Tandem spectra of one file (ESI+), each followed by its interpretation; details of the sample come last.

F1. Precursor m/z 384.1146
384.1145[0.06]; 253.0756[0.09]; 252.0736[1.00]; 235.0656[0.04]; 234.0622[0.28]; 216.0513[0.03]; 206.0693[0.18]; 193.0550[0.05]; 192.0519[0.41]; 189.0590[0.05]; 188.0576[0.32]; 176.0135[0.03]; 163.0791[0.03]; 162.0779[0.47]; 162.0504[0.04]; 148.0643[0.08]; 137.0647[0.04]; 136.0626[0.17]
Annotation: Level 3: C14H17N5O8 | [M+H]+ | S-N6-succinyladenosine or isomer | O=C(O)CC(Nc1ncnc2c1ncn2C1OC(CO)C(O)C1O)C(=O)O. (Nucleosides, nucleotides, and analogues > Purine nucleosides). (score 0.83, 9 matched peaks). tR 59 s.
Peaks: 136.0626 = C5H6N5+; 252.0736 = C9H10N5O4+ (C5H8O4 lost); 384.1145 = C14H18N5O8+ (precursor)

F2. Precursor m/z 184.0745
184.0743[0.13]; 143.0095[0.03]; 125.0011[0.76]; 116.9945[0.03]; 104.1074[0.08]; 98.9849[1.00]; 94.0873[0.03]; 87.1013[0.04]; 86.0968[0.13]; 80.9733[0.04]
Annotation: Level 3: C5H14NO4P | [M+H]+ | Phosphocholine or isomer | C[N+](C)(C)CCOP(=O)([O-])O. (Organonitrogen compounds). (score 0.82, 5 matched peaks). tR 21 s.
Peaks: 80.9733 = H2O3P+ (C5H13NO lost); 86.0968 = C5H12N+ (H3PO4 lost); 98.9849 = H4O4P+ (C5H11N lost); 104.1074 = C5H14NO+ (HPO3 lost); 125.0011 = C2H6O4P+ (C3H9N lost); 184.0743 = C5H15NO4P+ (precursor)

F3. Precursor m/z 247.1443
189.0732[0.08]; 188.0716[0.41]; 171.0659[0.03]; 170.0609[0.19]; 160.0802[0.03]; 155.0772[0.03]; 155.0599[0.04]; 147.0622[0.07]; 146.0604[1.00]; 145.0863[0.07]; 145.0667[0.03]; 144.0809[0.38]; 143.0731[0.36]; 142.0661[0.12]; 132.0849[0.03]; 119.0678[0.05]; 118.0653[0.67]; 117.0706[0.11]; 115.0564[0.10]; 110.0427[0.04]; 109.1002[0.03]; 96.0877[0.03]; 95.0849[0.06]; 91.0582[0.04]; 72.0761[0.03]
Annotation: Composition C14H19N2O2+; not identified further. Likely class: Carboxylic acids and derivatives. (p = 1.00). tR 114 s.
Peaks: 95.0849 = C7H11+ (C7H8N2O2 lost); 117.0706 = C9H9+ (C5H10N2O2 lost); 118.0653 = C8H8N+ (C6H11NO2 lost); 142.0661 = C10H8N+ (C4H11NO2 lost); 144.0809 = C10H10N+ (C4H9NO2 lost); 146.0604 = C9H8NO+ (C5H11NO lost); 170.0609 = C11H8NO+ (C3H11NO lost); 188.0716 = C11H10NO2+ (C3H9N lost)

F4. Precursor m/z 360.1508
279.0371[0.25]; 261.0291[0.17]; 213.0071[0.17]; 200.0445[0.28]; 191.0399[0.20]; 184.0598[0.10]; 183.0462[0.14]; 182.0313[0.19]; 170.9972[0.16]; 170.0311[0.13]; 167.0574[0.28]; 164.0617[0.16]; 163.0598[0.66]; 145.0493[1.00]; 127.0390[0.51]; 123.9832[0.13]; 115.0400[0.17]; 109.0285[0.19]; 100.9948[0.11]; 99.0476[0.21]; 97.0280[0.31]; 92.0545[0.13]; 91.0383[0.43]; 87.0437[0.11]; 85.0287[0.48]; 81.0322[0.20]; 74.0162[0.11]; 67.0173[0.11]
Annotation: Composition C12H26NO11+; not identified further. (p = 0.98). tR 33 s.
Peaks: 67.0173 = C4H3O+; 81.0322 = C5H5O+; 85.0287 = C4H5O2+; 87.0437 = C4H7O2+; 91.0383 = C3H7O3+; 97.0280 = C5H5O2+; 109.0285 = C6H5O2+; 115.0400 = C5H7O3+; 127.0390 = C6H7O3+; 145.0493 = C6H9O4+; 163.0598 = C6H11O5+ (C6H15NO6 lost); 170.0311 = C3H8NO7+ (C9H18O4 lost); 182.0313 = C4H8NO7+ (C8H18O4 lost); 184.0598 = C8H10NO4+ (C4H16O7 lost)

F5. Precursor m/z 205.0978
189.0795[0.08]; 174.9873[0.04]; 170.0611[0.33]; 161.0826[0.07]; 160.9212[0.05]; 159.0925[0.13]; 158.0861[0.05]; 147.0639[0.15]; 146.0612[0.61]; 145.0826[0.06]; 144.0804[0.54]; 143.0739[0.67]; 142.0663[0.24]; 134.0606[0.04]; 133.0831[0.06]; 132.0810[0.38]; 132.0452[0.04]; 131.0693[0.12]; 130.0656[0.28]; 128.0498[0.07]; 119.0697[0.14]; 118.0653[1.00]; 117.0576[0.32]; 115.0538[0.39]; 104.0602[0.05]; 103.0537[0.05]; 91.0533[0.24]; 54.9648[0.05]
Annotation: Tryptophan, C11H12N2O2, [M+H]+, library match (level 2). SMILES c12ccccc1[nH]cc2CC(N)C(=O)O. (Organoheterocyclic compounds > Indoles and derivatives). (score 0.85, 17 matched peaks). tR 77 s.
Peaks: 91.0533 = C7H7+ (C4H6N2O2 lost); 103.0537 = C8H7+ (C3H6N2O2 lost); 115.0538 = C9H7+ (C2H6N2O2 lost); 118.0653 = C8H8N+ (piece *c1c[nH]c2ccccc12); 128.0498 = C9H6N+ (C2H7NO2 lost); 130.0656 = C9H8N+ indolylmethyl (quinolinium); 132.0810 = C9H10N+ (piece *Cc1c[nH]c2ccccc12); 142.0663 = C10H8N+ (CH5NO2 lost); 144.0804 = C10H10N+ (CH3NO2 lost); 146.0612 = C9H8NO+ (C2H5NO lost); 159.0925 = C10H11N2+ tryptophan immonium; 170.0611 = C11H8NO+ (H2O + NH3 lost)

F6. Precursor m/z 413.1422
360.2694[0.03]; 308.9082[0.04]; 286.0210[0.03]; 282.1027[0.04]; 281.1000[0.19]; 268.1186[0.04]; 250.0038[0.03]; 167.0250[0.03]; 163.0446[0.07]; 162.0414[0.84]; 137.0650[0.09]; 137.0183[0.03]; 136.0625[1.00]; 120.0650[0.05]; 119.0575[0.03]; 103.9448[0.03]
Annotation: Formula C15H20N6O8, ion [M+H]+. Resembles N6-Threonylcarbamoyladenosine (CC(O)C(NC(=O)Nc1ncnc2c1ncn2C1OC(CO)C(O)C1O)C(=O)O) but not peak for peak; possibly an isomer. (Nucleosides, nucleotides, and analogues / Purine nucleosides). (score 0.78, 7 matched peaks). tR 156 s.
Peaks: 120.0650 = C4H10NO3+; 136.0625 = C5H6N5+; 281.1000 = C10H13N6O4+ (C5H8O4 lost)

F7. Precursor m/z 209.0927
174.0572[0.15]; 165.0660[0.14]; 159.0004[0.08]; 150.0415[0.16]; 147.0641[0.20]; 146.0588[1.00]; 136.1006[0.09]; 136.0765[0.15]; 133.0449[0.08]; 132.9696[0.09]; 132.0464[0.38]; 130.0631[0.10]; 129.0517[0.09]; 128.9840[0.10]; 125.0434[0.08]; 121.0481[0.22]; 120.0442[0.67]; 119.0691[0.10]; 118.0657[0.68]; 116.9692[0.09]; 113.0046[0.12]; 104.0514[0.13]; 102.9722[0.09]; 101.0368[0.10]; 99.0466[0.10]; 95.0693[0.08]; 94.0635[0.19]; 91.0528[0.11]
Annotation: Composition C10H13N2O3+; not identified further. (p = 0.99). tR 40 s.
Chance of each structure for C10H12N2O3 [M+H]+: Kynurenine, Nc1ccccc1C(=O)CC(N)C(=O)O, p=0.28; none of these, p=0.72
Peaks: 91.0528 = C7H7+ (C3H6N2O3 lost); 104.0514 = C7H6N+ (C3H7NO3 lost); 118.0657 = C8H8N+ (C2H5NO3 lost); 120.0442 = C7H6NO+ (C3H7NO2 lost); 136.0765 = C8H10NO+ (C2H3NO2 lost); 146.0588 = C9H8NO+ (CH5NO2 lost); 165.0660 = C8H9N2O2+ (C2H4O lost)

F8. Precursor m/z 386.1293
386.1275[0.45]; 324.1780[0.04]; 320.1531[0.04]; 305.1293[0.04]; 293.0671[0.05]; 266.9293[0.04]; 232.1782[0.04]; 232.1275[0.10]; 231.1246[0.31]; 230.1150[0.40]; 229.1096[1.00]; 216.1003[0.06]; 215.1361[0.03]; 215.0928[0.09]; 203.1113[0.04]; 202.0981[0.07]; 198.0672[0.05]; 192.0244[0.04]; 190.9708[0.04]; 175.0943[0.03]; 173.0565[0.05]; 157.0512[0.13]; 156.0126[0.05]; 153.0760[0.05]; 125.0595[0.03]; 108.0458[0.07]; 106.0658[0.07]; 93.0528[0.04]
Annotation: C18H20N5O3S+; most likely C18H19N5O3S as [M+H]+. No structure assigned. (p = 0.95). tR 340 s.
Chance of each structure for C18H19N5O3S [M+H]+: COc1cc(NS(=O)(=O)c2ccc(N)cc2)nc(N(C)c2ccccc2)n1 (in silico), p=0.10; none of these, p=0.90
Peaks: 106.0658 = C7H8N+; 108.0458 = C6H6NO+; 153.0760 = C6H9N4O+; 156.0126 = C6H6NO2S+; 157.0512 = C8H5N4+; 202.0981 = C11H12N3O+ (C7H8N2O2S lost); 215.0928 = C11H11N4O+ (C7H9NO2S lost); 229.1096 = C12H13N4O+ (C6H7NO2S lost); 231.1246 = C12H15N4O+ (C6H5NO2S lost); 293.0671 = C15H9N4O3+ (C3H11NS lost); 320.1531 = C18H18N5O+ (H2O2S lost); 386.1275 = C18H20N5O3S+ (precursor)

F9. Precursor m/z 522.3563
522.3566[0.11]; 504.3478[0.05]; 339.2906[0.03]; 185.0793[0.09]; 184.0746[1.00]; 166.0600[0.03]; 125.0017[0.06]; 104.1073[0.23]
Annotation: Level 3: LPC 18:1 | C26H52NO7P | [M+H]+. tR 410 s.
Peaks: 104.1073 = C5H14NO+; 125.0017 = C2H6O4P+; 504.3478 = C26H51NO6P+ (H2O lost); 522.3566 = C26H53NO7P+ (precursor)

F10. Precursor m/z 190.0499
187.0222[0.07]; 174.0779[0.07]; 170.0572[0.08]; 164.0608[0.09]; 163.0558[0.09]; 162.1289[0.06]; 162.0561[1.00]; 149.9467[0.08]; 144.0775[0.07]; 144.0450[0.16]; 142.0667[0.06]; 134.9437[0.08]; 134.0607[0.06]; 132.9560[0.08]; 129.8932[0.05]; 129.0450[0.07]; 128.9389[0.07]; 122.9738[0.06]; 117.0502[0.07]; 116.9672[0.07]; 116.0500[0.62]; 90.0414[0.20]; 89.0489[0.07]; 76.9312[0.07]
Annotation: C10H8NO3+; most likely C10H7NO3 as [M+H]+. No structure assigned. (p = 0.93). tR 121 s.
Chance of each structure for C10H7NO3 [M+H]+: Kynurenic acid, O=C(O)c1cc(=O)c2ccccc2[nH]1, p=0.17; 8-hydroxy-2-quinolinecarboxylic acid, O=C(O)c1ccc2cccc(O)c2n1, p=0.10; 6-hydroxy-4-oxo-1H-quinoline-7-carbaldehyde, O=Cc1cc2[nH]ccc(=O)c2cc1O, p=0.03; none of these, p=0.70
Peaks: 116.0500 = C8H6N+ (C2H2O3 lost); 134.0607 = C8H8NO+ (C2O2 lost); 144.0450 = C9H6NO+ (CH2O2 lost); 162.0561 = C9H8NO2+ (CO lost)

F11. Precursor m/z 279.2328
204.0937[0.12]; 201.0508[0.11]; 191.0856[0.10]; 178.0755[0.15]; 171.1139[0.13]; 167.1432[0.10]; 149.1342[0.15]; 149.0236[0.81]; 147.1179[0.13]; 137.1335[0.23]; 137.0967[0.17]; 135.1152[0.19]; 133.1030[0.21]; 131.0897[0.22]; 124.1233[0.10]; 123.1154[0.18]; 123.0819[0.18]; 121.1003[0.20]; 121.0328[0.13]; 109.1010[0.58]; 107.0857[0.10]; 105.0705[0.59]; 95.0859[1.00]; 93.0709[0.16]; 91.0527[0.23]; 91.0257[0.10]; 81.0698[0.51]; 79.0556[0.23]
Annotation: Composition C18H31O2+; not identified further. (p = 0.98). tR 477 s.
Peaks: 79.0556 = C6H7+; 81.0698 = C6H9+ (C12H22O2 lost); 93.0709 = C7H9+ (C11H22O2 lost); 95.0859 = C7H11+ (C11H20O2 lost); 105.0705 = C8H9+ (C10H22O2 lost); 107.0857 = C8H11+ (C10H20O2 lost); 109.1010 = C8H13+ (C10H18O2 lost); 121.1003 = C9H13+ (C9H18O2 lost); 123.0819 = C8H11O+ (C10H20O lost); 133.1030 = C10H13+ (C8H18O2 lost); 137.0967 = C9H13O+ (C9H18O lost); 137.1335 = C10H17+ (C8H14O2 lost); 147.1179 = C11H15+ (C7H16O2 lost); 149.1342 = C11H17+ (C7H14O2 lost); 167.1432 = C11H19O+ (C7H12O lost)

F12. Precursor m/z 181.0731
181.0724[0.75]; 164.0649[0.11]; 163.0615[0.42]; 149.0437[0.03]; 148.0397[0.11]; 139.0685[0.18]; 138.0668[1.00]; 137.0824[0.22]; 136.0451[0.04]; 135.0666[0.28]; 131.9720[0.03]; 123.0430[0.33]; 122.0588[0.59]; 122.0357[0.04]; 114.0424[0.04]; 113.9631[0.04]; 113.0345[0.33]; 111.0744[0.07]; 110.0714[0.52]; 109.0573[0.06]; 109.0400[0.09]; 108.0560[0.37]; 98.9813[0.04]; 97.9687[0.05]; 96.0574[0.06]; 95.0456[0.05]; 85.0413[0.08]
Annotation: C7H8N4O2, [M+H]+: Theobromine or an isomer (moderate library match). n1(C)cnc2c1c(=O)[nH]c(=O)n2C. (Organoheterocyclic compounds > Imidazopyrimidines). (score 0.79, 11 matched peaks). tR 56 s.
Peaks: 108.0560 = C5H6N3+ (C2H3NO2 lost); 110.0714 = C5H8N3+ (C2HNO2 lost); 113.0345 = C4H5N2O2+ (C3H4N2 lost); 135.0666 = C6H7N4+ (CH2O2 lost); 137.0824 = C6H9N4+ (CO2 lost); 138.0668 = C6H8N3O+ (HNCO lost); 163.0615 = C7H7N4O+ (H2O lost); 181.0724 = C7H9N4O2+ (precursor)

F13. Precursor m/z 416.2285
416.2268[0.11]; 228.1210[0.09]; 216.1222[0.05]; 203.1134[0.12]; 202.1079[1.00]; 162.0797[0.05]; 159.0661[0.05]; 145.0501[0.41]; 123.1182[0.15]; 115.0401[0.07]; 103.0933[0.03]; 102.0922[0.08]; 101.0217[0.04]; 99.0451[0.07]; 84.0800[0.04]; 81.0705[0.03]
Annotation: C20H34NO8+; most likely C20H33NO8 as [M+H]+. No structure assigned. (p = 0.91). tR 191 s.
Chance of each structure for C20H33NO8 [M+H]+: COC(=O)CCC(=O)OC1CC(C)(C)N(CCOC(=O)CCC(=O)O)C(C)(C)C1 (in silico), p=0.21; none of these, p=0.79
Peaks: 84.0800 = C5H10N+; 99.0451 = C5H7O2+; 102.0922 = C5H12NO+; 115.0401 = C5H7O3+; 123.1182 = C9H15+; 145.0501 = C6H9O4+; 159.0661 = C7H11O4+; 202.1079 = C9H16NO4+; 216.1222 = C10H18NO4+; 416.2268 = C20H34NO8+ (precursor)

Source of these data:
Species: Homo sapiens
Acquired on: maXis
Method: RPLC positive mode, maXis impact HD
Material: breast milk
Dataset: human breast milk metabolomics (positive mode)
Tags: breast milk, prenatal, drugs
